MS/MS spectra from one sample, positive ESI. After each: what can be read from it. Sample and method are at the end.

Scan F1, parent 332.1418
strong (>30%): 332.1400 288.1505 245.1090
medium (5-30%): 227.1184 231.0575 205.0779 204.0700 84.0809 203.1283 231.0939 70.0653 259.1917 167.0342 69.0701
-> C17H19FN3O3+; most likely C17H18FN3O3 as [M+H]+. No structure assigned. (p = 0.98). It comes off at 268 s.
Fragment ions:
  332.1400 = C17H19FN3O3+ (precursor)
  288.1505 = C16H19FN3O+
  245.1090 = C14H14FN2O+
  231.0939 = C13H12FN2O+
  231.0575 = C12H8FN2O2+
  227.1184 = C14H15N2O+
  205.0779 = C11H10FN2O+
  204.0700 = C11H9FN2O+•
  84.0809 = C5H10N+
  70.0653 = C4H8N+
  69.0701 = C5H9+

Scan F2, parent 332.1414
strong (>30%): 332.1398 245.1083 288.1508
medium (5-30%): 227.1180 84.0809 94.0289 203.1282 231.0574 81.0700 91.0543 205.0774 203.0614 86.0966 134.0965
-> C17H19FN3O3+; most likely C17H18FN3O3 as [M+H]+. No structure assigned. (p = 0.99). It comes off at 273 s.
Fragment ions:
  332.1398 = C17H19FN3O3+ (precursor)
  288.1508 = C16H19FN3O+
  231.0574 = C12H8FN2O2+
  227.1180 = C14H15N2O+
  134.0965 = C9H12N+
  94.0289 = C5H4NO+
  91.0543 = C7H7+
  86.0966 = C5H12N+
  84.0809 = C5H10N+
  81.0700 = C6H9+

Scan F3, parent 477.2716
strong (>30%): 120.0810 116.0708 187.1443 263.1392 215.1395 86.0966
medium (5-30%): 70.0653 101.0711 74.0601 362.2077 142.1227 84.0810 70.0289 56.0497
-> C24H37N4O6+; most likely C24H36N4O6 as [M+H]+. No structure assigned. Likely class: Polypeptides. (p = 1.00). It comes off at 264 s.
Ranked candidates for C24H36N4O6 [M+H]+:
  CCC(C)C(NC(=O)C(N)C(C)O)C(=O)NC(Cc1ccccc1)C(=O)N1CCCC1C(=O)O (in silico) (0.19)
  CC(C)CC(NC(=O)C(N)C(C)O)C(=O)NC(Cc1ccccc1)C(=O)N1CCCC1C(=O)O (in silico) (0.03)
  not listed (0.78)
Fragment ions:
  362.2077 = C19H28N3O4+
  263.1392 = C14H19N2O3+
  215.1395 = C10H19N2O3+
  187.1443 = C9H19N2O2+
  142.1227 = C8H16NO+
  120.0810 = C8H10N+
  116.0708 = C5H10NO2+
  101.0711 = C4H9N2O+
  86.0966 = C5H12N+
  84.0810 = C5H10N+
  74.0601 = C3H8NO+
  70.0653 = C4H8N+
  70.0289 = C3H4NO+
  56.0497 = C3H6N+

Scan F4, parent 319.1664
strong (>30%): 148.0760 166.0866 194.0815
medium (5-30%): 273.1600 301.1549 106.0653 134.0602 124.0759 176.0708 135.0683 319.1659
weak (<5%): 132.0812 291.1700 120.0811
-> C17H23N2O4+; most likely C17H22N2O4 as [M+H]+. No structure assigned. (p = 0.86). It comes off at 277 s.
Fragment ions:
  319.1659 = C17H23N2O4+ (precursor)
  301.1549 = C17H21N2O3+
  273.1600 = C16H21N2O2+
  194.0815 = C10H12NO3+
  176.0708 = C10H10NO2+
  166.0866 = C9H12NO2+
  148.0760 = C9H10NO+
  134.0602 = C8H8NO+
  132.0812 = C9H10N+
  124.0759 = C7H10NO+
  106.0653 = C7H8N+

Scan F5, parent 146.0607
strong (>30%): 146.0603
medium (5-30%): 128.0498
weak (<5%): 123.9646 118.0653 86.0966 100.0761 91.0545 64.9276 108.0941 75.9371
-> The ion is C9H8NO+. (p = 1.00). It comes off at 270 s.
Fragment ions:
  146.0603 = C9H8NO+ (precursor)
  128.0498 = C9H6N+
  118.0653 = C8H8N+
  91.0545 = C7H7+

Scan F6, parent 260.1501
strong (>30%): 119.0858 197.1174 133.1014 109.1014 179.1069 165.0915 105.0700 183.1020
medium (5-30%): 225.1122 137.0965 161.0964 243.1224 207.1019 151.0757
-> The ion is C12H22NO5+. (p = 1.00). It comes off at 275 s.
Fragment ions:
  243.1224 = C12H19O5+
  225.1122 = C12H17O4+
  207.1019 = C12H15O3+
  197.1174 = C11H17O3+
  183.1020 = C10H15O3+
  179.1069 = C11H15O2+
  165.0915 = C10H13O2+
  161.0964 = C11H13O+
  151.0757 = C9H11O2+
  137.0965 = C9H13O+
  133.1014 = C10H13+
  119.0858 = C9H11+
  109.1014 = C8H13+
  105.0700 = C8H9+

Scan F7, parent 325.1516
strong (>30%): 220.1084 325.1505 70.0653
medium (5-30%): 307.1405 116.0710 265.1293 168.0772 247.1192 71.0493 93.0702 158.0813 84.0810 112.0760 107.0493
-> The ion is C14H21N4O5+. (p = 0.99). It comes off at 283 s.
Fragment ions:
  325.1505 = C14H21N4O5+ (precursor)
  307.1405 = C14H19N4O4+
  265.1293 = C12H17N4O3+
  247.1192 = C12H15N4O2+
  220.1084 = C11H14N3O2+
  168.0772 = C7H10N3O2+
  158.0813 = C7H12NO3+
  116.0710 = C5H10NO2+
  112.0760 = C6H10NO+
  107.0493 = C7H7O+
  93.0702 = C7H9+
  84.0810 = C5H10N+
  71.0493 = C4H7O+
  70.0653 = C4H8N+

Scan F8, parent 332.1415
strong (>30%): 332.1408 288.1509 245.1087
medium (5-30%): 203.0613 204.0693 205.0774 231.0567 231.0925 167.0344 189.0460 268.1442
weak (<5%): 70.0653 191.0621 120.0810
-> C17H19FN3O3+; most likely C17H18FN3O3 as [M+H]+. No structure assigned. (p = 0.96). It comes off at 264 s.
Fragment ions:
  332.1408 = C17H19FN3O3+ (precursor)
  288.1509 = C16H19FN3O+
  268.1442 = C16H18N3O+
  231.0567 = C12H8FN2O2+
  205.0774 = C11H10FN2O+
  191.0621 = C10H8FN2O+
  189.0460 = C10H6FN2O+
  120.0810 = C8H10N+
  70.0653 = C4H8N+

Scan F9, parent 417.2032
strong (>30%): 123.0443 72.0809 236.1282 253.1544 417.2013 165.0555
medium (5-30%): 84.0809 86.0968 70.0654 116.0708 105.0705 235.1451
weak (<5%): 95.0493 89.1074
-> C22H29N2O6+; most likely C22H28N2O6 as [M+H]+. No structure assigned. (p = 1.00). It comes off at 276 s.
Ranked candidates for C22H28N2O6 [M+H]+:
  O=C(CCc1ccc(O)c(O)c1)NCCCCNC(=O)CCc1ccc(O)c(O)c1 (in silico) (0.20)
  O=C(CCc1ccc(O)cc1O)NCCCCNC(=O)CCc1ccc(O)cc1O (0.04)
  not listed (0.76)
Fragment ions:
  417.2013 = C22H29N2O6+ (precursor)
  253.1544 = C13H21N2O3+
  236.1282 = C13H18NO3+
  235.1451 = C13H19N2O2+
  165.0555 = C9H9O3+
  123.0443 = C7H7O2+
  116.0708 = C5H10NO2+
  105.0705 = C8H9+
  95.0493 = C6H7O+
  89.1074 = C4H13N2+
  86.0968 = C5H12N+
  84.0809 = C5H10N+
  72.0809 = C4H10N+
  70.0654 = C4H8N+

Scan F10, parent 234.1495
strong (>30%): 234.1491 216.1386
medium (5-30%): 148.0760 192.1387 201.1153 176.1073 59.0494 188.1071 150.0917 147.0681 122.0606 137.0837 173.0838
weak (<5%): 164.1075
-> The ion is C14H20NO2+. (p = 0.93). It comes off at 283 s.
Fragment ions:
  234.1491 = C14H20NO2+ (precursor)
  216.1386 = C14H18NO+
  201.1153 = C13H15NO+•
  192.1387 = C12H18NO+
  188.1071 = C12H14NO+
  176.1073 = C11H14NO+
  173.0838 = C11H11NO+•
  164.1075 = C10H14NO+
  150.0917 = C9H12NO+
  148.0760 = C9H10NO+
  147.0681 = C9H9NO+•
  137.0837 = C8H11NO+•
  122.0606 = C7H8NO+
  59.0494 = C3H7O+

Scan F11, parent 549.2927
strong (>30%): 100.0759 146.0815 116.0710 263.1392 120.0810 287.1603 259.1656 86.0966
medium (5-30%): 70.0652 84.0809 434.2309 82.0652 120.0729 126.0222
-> C27H41N4O8+; most likely C27H40N4O8 as [M+H]+. No structure assigned. (p = 0.97). It comes off at 271 s.
Fragment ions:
  287.1603 = C13H23N2O5+
  263.1392 = C14H19N2O3+
  259.1656 = C12H23N2O4+
  146.0815 = C6H12NO3+
  120.0810 = C8H10N+
  116.0710 = C5H10NO2+
  100.0759 = C5H10NO+
  86.0966 = C5H12N+
  84.0809 = C5H10N+
  82.0652 = C5H8N+
  70.0652 = C4H8N+

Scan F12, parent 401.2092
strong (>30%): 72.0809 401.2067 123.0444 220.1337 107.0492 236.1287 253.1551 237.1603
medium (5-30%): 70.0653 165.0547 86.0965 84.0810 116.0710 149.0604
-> C22H29N2O5+; most likely C22H28N2O5 as [M+H]+. No structure assigned. Likely class: Phenols. (p = 0.98). It comes off at 269 s.
Ranked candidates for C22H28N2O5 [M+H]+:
  O=C(CCc1ccc(O)cc1)NCCCCNC(=O)CCc1ccc(O)c(O)c1 (in silico) (0.21)
  not listed (0.79)
Fragment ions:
  401.2067 = C22H29N2O5+ (precursor)
  253.1551 = C13H21N2O3+
  237.1603 = C13H21N2O2+
  236.1287 = C13H18NO3+
  220.1337 = C13H18NO2+
  165.0547 = C9H9O3+
  149.0604 = C9H9O2+
  123.0444 = C7H7O2+
  116.0710 = C5H10NO2+
  107.0492 = C7H7O+
  86.0965 = C5H12N+
  84.0810 = C5H10N+
  72.0809 = C4H10N+
  70.0653 = C4H8N+

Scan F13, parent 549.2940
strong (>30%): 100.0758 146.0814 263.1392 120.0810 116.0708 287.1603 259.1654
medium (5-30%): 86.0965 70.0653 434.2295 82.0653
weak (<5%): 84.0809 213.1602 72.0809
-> C27H41N4O8+; most likely C27H40N4O8 as [M+H]+. No structure assigned. Likely class: Carboxylic acids and derivatives. (p = 0.98). It comes off at 267 s.
Fragment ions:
  434.2295 = C22H32N3O6+
  287.1603 = C13H23N2O5+
  263.1392 = C14H19N2O3+
  259.1654 = C12H23N2O4+
  146.0814 = C6H12NO3+
  120.0810 = C8H10N+
  116.0708 = C5H10NO2+
  100.0758 = C5H10NO+
  86.0965 = C5H12N+
  84.0809 = C5H10N+
  82.0653 = C5H8N+
  70.0653 = C4H8N+

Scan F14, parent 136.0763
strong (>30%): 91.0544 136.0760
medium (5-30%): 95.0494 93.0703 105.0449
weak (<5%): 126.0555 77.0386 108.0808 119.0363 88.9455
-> The ion is C8H10NO+. (p = 1.00). It comes off at 273 s.
Fragment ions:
  136.0760 = C8H10NO+ (precursor)
  108.0808 = C7H10N+
  95.0494 = C6H7O+
  93.0703 = C7H9+
  91.0544 = C7H7+
  77.0386 = C6H5+

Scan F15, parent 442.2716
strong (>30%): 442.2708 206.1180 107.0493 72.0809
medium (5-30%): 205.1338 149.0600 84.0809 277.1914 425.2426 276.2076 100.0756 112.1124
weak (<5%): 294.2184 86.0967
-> C25H36N3O4+; most likely C25H35N3O4 as [M+H]+. No structure assigned. Likely class: Phenols. (p = 0.98). It comes off at 267 s.
Ranked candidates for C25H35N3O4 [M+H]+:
  NCCCCN(CCCNC(=O)CCc1ccc(O)cc1)C(=O)CCc1ccc(O)cc1 (in silico) (0.17)
  O=C(CCc1ccc(O)cc1)NCCCCNCCCNC(=O)CCc1ccc(O)cc1 (in silico) (0.03)
  not listed (0.80)
Fragment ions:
  442.2708 = C25H36N3O4+ (precursor)
  425.2426 = C25H33N2O4+
  294.2184 = C16H28N3O2+
  277.1914 = C16H25N2O2+
  276.2076 = C16H26N3O+
  206.1180 = C12H16NO2+
  205.1338 = C12H17N2O+
  149.0600 = C9H9O2+
  112.1124 = C7H14N+
  107.0493 = C7H7O+
  100.0756 = C5H10NO+
  86.0967 = C5H12N+
  84.0809 = C5H10N+
  72.0809 = C4H10N+

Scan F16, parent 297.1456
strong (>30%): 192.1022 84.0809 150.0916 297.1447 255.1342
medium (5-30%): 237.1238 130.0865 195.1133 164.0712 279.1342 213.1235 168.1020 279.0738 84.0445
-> The ion is C14H21N2O5+. Likely class: Carboxylic acids and derivatives. (p = 0.99). It comes off at 264 s.
Fragment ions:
  297.1447 = C14H21N2O5+ (precursor)
  279.1342 = C14H19N2O4+
  255.1342 = C12H19N2O4+
  237.1238 = C12H17N2O3+
  213.1235 = C10H17N2O3+
  195.1133 = C10H15N2O2+
  192.1022 = C11H14NO2+
  168.1020 = C9H14NO2+
  164.0712 = C9H10NO2+
  150.0916 = C9H12NO+
  130.0865 = C6H12NO2+
  84.0809 = C5H10N+
  84.0445 = C4H6NO+

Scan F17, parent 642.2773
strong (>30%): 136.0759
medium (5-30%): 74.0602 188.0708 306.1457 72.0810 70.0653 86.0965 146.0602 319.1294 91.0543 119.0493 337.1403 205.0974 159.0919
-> C31H40N5O10+; most likely C31H39N5O10 as [M+H]+. No structure assigned. Likely class: Carboxylic acids and derivatives. (p = 0.98). It comes off at 270 s.
Ranked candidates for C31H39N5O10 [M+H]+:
  CC(O)C(=O)NC(C(=O)NC(Cc1ccc(O)cc1)C(=O)NC(C(=O)NC(Cc1c[nH]c2ccccc12)C(=O)O)C(C)O)C(C)O (in silico) (0.21)
  not listed (0.79)
Fragment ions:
  337.1403 = C16H21N2O6+
  319.1294 = C16H19N2O5+
  306.1457 = C15H20N3O4+
  205.0974 = C11H13N2O2+
  188.0708 = C11H10NO2+
  159.0919 = C10H11N2+
  146.0602 = C9H8NO+
  136.0759 = C8H10NO+
  119.0493 = C8H7O+
  91.0543 = C7H7+
  86.0965 = C5H12N+
  74.0602 = C3H8NO+
  72.0810 = C4H10N+
  70.0653 = C4H8N+

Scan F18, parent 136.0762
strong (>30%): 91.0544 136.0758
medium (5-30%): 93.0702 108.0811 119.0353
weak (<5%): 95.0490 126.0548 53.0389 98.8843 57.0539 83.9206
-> The ion is C8H10NO+. (p = 1.00). It comes off at 277 s.
Fragment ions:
  136.0758 = C8H10NO+ (precursor)
  108.0811 = C7H10N+
  95.0490 = C6H7O+
  93.0702 = C7H9+
  91.0544 = C7H7+

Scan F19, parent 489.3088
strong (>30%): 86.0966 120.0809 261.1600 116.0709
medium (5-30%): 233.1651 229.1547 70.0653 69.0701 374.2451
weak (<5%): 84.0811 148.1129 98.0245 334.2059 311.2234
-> C26H41N4O5+; most likely C26H40N4O5 as [M+H]+. No structure assigned. (p = 1.00). It comes off at 280 s.
Ranked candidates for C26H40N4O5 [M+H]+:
  CCC(C)C(N)C(=O)NC(Cc1ccccc1)C(=O)NC(C(=O)N1CCCC1C(=O)O)C(C)CC (in silico) (0.09)
  CCC(C)C(N)C(=O)NC(Cc1ccccc1)C(=O)NC(CC(C)C)C(=O)N1CCCC1C(=O)O (in silico) (0.03)
  CCC(C)C(NC(=O)C(Cc1ccccc1)NC(=O)C(N)CC(C)C)C(=O)N1CCCC1C(=O)O (in silico) (0.03)
  not listed (0.85)
Fragment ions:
  374.2451 = C21H32N3O3+
  261.1600 = C15H21N2O2+
  233.1651 = C14H21N2O+
  229.1547 = C11H21N2O3+
  120.0809 = C8H10N+
  116.0709 = C5H10NO2+
  86.0966 = C5H12N+
  84.0811 = C5H10N+
  70.0653 = C4H8N+
  69.0701 = C5H9+

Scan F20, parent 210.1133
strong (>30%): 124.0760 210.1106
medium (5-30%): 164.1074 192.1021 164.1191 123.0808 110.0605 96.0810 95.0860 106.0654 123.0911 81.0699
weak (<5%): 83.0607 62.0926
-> C11H16NO3+; most likely C11H15NO3 as [M+H]+. No structure assigned. (p = 0.75). It comes off at 266 s.
Fragment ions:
  210.1106 = C11H16NO3+ (precursor)
  192.1021 = C11H14NO2+
  164.1074 = C10H14NO+
  124.0760 = C7H10NO+
  123.0808 = C8H11O+
  110.0605 = C6H8NO+
  106.0654 = C7H8N+
  96.0810 = C6H10N+
  95.0860 = C7H11+
  81.0699 = C6H9+

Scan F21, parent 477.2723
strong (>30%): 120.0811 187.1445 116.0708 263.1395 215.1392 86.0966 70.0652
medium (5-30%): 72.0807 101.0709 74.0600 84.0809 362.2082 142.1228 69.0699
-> C24H37N4O6+; most likely C24H36N4O6 as [M+H]+. No structure assigned. Likely class: Polypeptides. (p = 1.00). It comes off at 272 s.
Ranked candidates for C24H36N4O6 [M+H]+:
  CCC(C)C(NC(=O)C(N)C(C)O)C(=O)NC(Cc1ccccc1)C(=O)N1CCCC1C(=O)O (in silico) (0.19)
  CC(C)CC(NC(=O)C(N)C(C)O)C(=O)NC(Cc1ccccc1)C(=O)N1CCCC1C(=O)O (in silico) (0.03)
  not listed (0.78)
Fragment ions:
  362.2082 = C19H28N3O4+
  263.1395 = C14H19N2O3+
  215.1392 = C10H19N2O3+
  187.1445 = C9H19N2O2+
  142.1228 = C8H16NO+
  120.0811 = C8H10N+
  116.0708 = C5H10NO2+
  101.0709 = C4H9N2O+
  86.0966 = C5H12N+
  84.0809 = C5H10N+
  74.0600 = C3H8NO+
  72.0807 = C4H10N+
  70.0652 = C4H8N+
  69.0699 = C5H9+

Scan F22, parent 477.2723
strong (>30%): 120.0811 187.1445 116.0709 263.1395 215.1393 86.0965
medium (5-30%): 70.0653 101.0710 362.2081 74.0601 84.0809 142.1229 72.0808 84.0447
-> C24H37N4O6+; most likely C24H36N4O6 as [M+H]+. No structure assigned. (p = 1.00). It comes off at 268 s.
Ranked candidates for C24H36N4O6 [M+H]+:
  CCC(C)C(NC(=O)C(N)C(C)O)C(=O)NC(Cc1ccccc1)C(=O)N1CCCC1C(=O)O (in silico) (0.19)
  CC(C)CC(NC(=O)C(N)C(C)O)C(=O)NC(Cc1ccccc1)C(=O)N1CCCC1C(=O)O (in silico) (0.03)
  not listed (0.78)
Fragment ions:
  362.2081 = C19H28N3O4+
  263.1395 = C14H19N2O3+
  215.1393 = C10H19N2O3+
  187.1445 = C9H19N2O2+
  142.1229 = C8H16NO+
  120.0811 = C8H10N+
  116.0709 = C5H10NO2+
  101.0710 = C4H9N2O+
  86.0965 = C5H12N+
  84.0809 = C5H10N+
  84.0447 = C4H6NO+
  74.0601 = C3H8NO+
  72.0808 = C4H10N+
  70.0653 = C4H8N+

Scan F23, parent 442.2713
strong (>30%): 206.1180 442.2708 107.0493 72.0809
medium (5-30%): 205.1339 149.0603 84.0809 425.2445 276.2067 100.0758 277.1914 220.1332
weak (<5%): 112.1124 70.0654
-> C25H36N3O4+; most likely C25H35N3O4 as [M+H]+. No structure assigned. Likely class: Phenols. (p = 0.98). It comes off at 271 s.
Ranked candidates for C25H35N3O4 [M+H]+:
  NCCCCN(CCCNC(=O)CCc1ccc(O)cc1)C(=O)CCc1ccc(O)cc1 (in silico) (0.17)
  O=C(CCc1ccc(O)cc1)NCCCCNCCCNC(=O)CCc1ccc(O)cc1 (in silico) (0.03)
  not listed (0.80)
Fragment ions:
  442.2708 = C25H36N3O4+ (precursor)
  425.2445 = C25H33N2O4+
  277.1914 = C16H25N2O2+
  276.2067 = C16H26N3O+
  220.1332 = C13H18NO2+
  206.1180 = C12H16NO2+
  205.1339 = C12H17N2O+
  149.0603 = C9H9O2+
  112.1124 = C7H14N+
  107.0493 = C7H7O+
  100.0758 = C5H10NO+
  84.0809 = C5H10N+
  72.0809 = C4H10N+

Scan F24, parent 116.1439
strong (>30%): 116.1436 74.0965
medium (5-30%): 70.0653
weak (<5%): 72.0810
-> C7H18N+; most likely C7H17N as [M+H]+. No structure assigned. (p = 0.95). It comes off at 274 s.
Ranked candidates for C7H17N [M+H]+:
  CCCN(CC)CC (0.30)
  N-methyl-N-propan-2-ylpropan-1-amine, CCCN(C)C(C)C (0.22)
  N-methyl-N-propylpropan-1-amine, CCCN(C)CCC (0.07)
  not listed (0.41)
Fragment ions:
  116.1436 = C7H18N+ (precursor)
  74.0965 = C4H12N+
  72.0810 = C4H10N+

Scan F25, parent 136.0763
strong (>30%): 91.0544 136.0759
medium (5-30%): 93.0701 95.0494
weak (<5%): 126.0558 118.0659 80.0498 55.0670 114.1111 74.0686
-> The ion is C8H10NO+. (p = 1.00). It comes off at 265 s.
Fragment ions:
  136.0759 = C8H10NO+ (precursor)
  95.0494 = C6H7O+
  93.0701 = C7H9+
  91.0544 = C7H7+

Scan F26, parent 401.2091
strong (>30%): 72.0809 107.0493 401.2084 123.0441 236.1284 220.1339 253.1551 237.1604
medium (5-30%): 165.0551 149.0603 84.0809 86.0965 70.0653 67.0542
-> C22H29N2O5+; most likely C22H28N2O5 as [M+H]+. No structure assigned. (p = 0.98). It comes off at 265 s.
Ranked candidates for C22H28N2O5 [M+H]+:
  O=C(CCc1ccc(O)cc1)NCCCCNC(=O)CCc1ccc(O)c(O)c1 (in silico) (0.21)
  not listed (0.79)
Fragment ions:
  401.2084 = C22H29N2O5+ (precursor)
  253.1551 = C13H21N2O3+
  237.1604 = C13H21N2O2+
  236.1284 = C13H18NO3+
  220.1339 = C13H18NO2+
  165.0551 = C9H9O3+
  149.0603 = C9H9O2+
  123.0441 = C7H7O2+
  107.0493 = C7H7O+
  86.0965 = C5H12N+
  84.0809 = C5H10N+
  72.0809 = C4H10N+
  70.0653 = C4H8N+
  67.0542 = C5H7+

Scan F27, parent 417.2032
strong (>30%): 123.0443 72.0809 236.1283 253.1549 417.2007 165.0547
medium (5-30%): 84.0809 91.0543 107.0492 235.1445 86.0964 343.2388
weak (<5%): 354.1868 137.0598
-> C22H29N2O6+; most likely C22H28N2O6 as [M+H]+. No structure assigned. Likely class: Phenols. (p = 0.99). It comes off at 284 s.
Ranked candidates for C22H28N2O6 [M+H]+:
  O=C(CCc1ccc(O)c(O)c1)NCCCCNC(=O)CCc1ccc(O)c(O)c1 (in silico) (0.20)
  O=C(CCc1ccc(O)cc1O)NCCCCNC(=O)CCc1ccc(O)cc1O (0.04)
  not listed (0.76)
Fragment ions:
  417.2007 = C22H29N2O6+ (precursor)
  253.1549 = C13H21N2O3+
  236.1283 = C13H18NO3+
  235.1445 = C13H19N2O2+
  165.0547 = C9H9O3+
  137.0598 = C8H9O2+
  123.0443 = C7H7O2+
  107.0492 = C7H7O+
  91.0543 = C7H7+
  86.0964 = C5H12N+
  84.0809 = C5H10N+
  72.0809 = C4H10N+

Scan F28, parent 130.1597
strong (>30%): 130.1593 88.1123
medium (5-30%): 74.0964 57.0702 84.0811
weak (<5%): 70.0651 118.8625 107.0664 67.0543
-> The ion is C8H20N+. (p = 1.00). It comes off at 271 s.
Fragment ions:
  130.1593 = C8H20N+ (precursor)
  88.1123 = C5H14N+
  74.0964 = C4H12N+
  57.0702 = C4H9+

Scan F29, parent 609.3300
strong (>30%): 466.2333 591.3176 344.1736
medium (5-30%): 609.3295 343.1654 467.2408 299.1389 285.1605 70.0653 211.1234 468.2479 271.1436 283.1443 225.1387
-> C33H45N4O7+; most likely C33H44N4O7 as [M+H]+. No structure assigned. (p = 0.94). It comes off at 272 s.
Fragment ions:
  609.3295 = C33H45N4O7+ (precursor)
  591.3176 = C33H43N4O6+
  467.2408 = C26H33N3O5+•
  466.2333 = C26H32N3O5+
  344.1736 = C19H24N2O4+•
  343.1654 = C19H23N2O4+
  299.1389 = C17H19N2O3+
  285.1605 = C17H21N2O2+
  283.1443 = C17H19N2O2+
  271.1436 = C16H19N2O2+
  225.1387 = C15H17N2+
  211.1234 = C14H15N2+
  70.0653 = C4H8N+

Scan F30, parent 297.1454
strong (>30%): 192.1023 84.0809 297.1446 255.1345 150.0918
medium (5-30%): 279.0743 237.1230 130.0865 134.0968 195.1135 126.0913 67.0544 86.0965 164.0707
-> The ion is C14H21N2O5+. (p = 0.99). It comes off at 268 s.
Fragment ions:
  297.1446 = C14H21N2O5+ (precursor)
  255.1345 = C12H19N2O4+
  237.1230 = C12H17N2O3+
  195.1135 = C10H15N2O2+
  192.1023 = C11H14NO2+
  164.0707 = C9H10NO2+
  150.0918 = C9H12NO+
  134.0968 = C9H12N+
  130.0865 = C6H12NO2+
  126.0913 = C7H12NO+
  86.0965 = C5H12N+
  84.0809 = C5H10N+
  67.0544 = C5H7+

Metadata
Source: Mus musculus
MS platform: Q Exactive
Material: feces
Strain: C57BL/6J
Method: Q Exactive
Dataset: Hyperglycemic Gut Antibiotic Resilience
Tags: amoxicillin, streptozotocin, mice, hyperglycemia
